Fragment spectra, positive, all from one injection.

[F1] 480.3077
strong (>30%): 339.290 [C21H39O3+]
medium (5-30%): 95.090 97.106 109.107 121.104 123.121 135.121 265.252 308.297 [C20H38NO+] 340.293
What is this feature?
Level 3: LPE 18:1 | C23H46NO7P | [M+H]+. Elutes at 363 s.

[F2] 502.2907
strong (>30%): 195.004 [C3H9NaO6P+] 339.289 459.247
medium (5-30%): 120.967 340.289 379.283 [C21H40NaO4+] 441.239 [C21H39NaO6P+ (loss of C2H7NO)] 460.252 475.209 502.296 [precursor]
Identity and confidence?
[M+Na]+ of LPE 18:1, C23H46NO7P; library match, given at the level the spectrum supports. Elutes at 366 s.

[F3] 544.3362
strong (>30%): 485.263 [C23H43NaO7P+ (loss of C3H9N)]
medium (5-30%): 104.112 146.985 [C4H4O4P+] 339.289 486.268 544.336 [precursor]
weak (<5%): 176.995 340.293 441.232 487.270
What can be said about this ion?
Ion C26H52NNaO7P+, likely [M+Na]+ of C26H52NO7P; structure open. Estimated probability 0.98. Elutes at 368 s.

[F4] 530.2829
strong (>30%): 120.970 [C2H2O4P+] 164.011 367.283 [C20H40NaO4+] 441.236
medium (5-30%): 222.999 [C4H9NaO7P+] 368.293 389.256 484.272 487.246 [C22H41NaO8P+ (loss of C2H5N)] 488.250
Which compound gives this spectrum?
The ion is C24H46NNaO8P+. Estimated probability 0.96. Elutes at 378 s.

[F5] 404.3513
strong (>30%): 149.062 151.078 163.078
medium (5-30%): 137.062 145.067 150.067 159.081 [C11H11O+] 177.093 [C11H13O2+] 387.323 404.352 [precursor]
Identity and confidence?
Precursor ion composition C26H46NO2+; no structure assigned. Elutes at 396 s.

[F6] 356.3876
strong (>30%): 338.378 [C23H48N+ (loss of H2O)]
medium (5-30%): 100.116 296.333 [C20H42N+ (loss of C3H8O)] 339.384 356.389 [precursor]
weak (<5%): 282.316 354.403
Which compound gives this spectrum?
Ion C23H50NO+, likely [M+H]+ of C23H49NO; structure open. Estimated probability 0.93. Elutes at 427 s.

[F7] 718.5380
strong (>30%): 184.075 [C5H15NO4P+] 577.519 [C37H69O4+]
medium (5-30%): 97.109 185.078 265.252 [C18H33O+] 578.522
weak (<5%): 125.004 163.150 308.301 313.268
What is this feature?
The ion is C39H77NO8P+. Class: Glycerophospholipids. Estimated probability 1.00. Elutes at 448 s.

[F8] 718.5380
strong (>30%): 184.076 [C12H10NO+] 575.506 [C37H67O4+] 577.517 578.518
medium (5-30%): 95.094 239.237 [C16H31O+] 265.253 [C18H33O+] 313.274 [C19H37O3+] 576.510 579.532
Identity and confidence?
The ion is C39H77NO8P+. Estimated probability 0.99. Elutes at 485 s.

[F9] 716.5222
strong (>30%): 575.502 576.504 577.513
medium (5-30%): 95.091 109.107 184.074 [C5H15NO4P+] 239.238 [C16H31O+] 263.235 306.278 578.520 [C36H68NO4+]
Annotation?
The ion is C39H75NO8P+. Estimated probability 1.00. Elutes at 500 s.

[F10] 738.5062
strong (>30%): 597.489 598.493
medium (5-30%): 109.103 121.106 137.135 263.235 306.277 597.422 599.504 [C39H67O4+] 601.518
Which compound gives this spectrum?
Lipid: PE 36:5 (C41H72NO8P, [M+H]+). Elutes at 528 s.

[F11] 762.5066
strong (>30%): 120.970 [C2H2O4P+] 164.010 [C2H8NNaO4P+] 599.504 621.482
medium (5-30%): 184.075 575.495 600.517 622.489 [C40H64NO4+] 719.460 762.505 [precursor]
What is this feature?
The ion is C41H74NNaO8P+. Class: Glycerophospholipids. Estimated probability 0.95. Elutes at 728 s.

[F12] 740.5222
strong (>30%): 599.503 [C39H67O4+] 600.506
medium (5-30%): 109.106 121.106 123.119 135.122 263.237 [C18H31O+] 306.280 [C20H36NO+] 337.273 601.510
What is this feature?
[M+H]+ of PE 36:4, C41H74NO8P (rule-based lipid annotation). Elutes at 731 s.

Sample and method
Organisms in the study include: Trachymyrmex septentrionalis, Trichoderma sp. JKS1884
Instrument: maXis
Study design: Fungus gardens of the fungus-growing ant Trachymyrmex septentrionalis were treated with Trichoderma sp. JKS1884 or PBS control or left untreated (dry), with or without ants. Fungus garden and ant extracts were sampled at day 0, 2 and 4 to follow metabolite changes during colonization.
Time: day 4
Material: ants
Treatment: Trichoderma sp. JKS1884
Extract: dichloromethane:methanol 2:1
Dataset: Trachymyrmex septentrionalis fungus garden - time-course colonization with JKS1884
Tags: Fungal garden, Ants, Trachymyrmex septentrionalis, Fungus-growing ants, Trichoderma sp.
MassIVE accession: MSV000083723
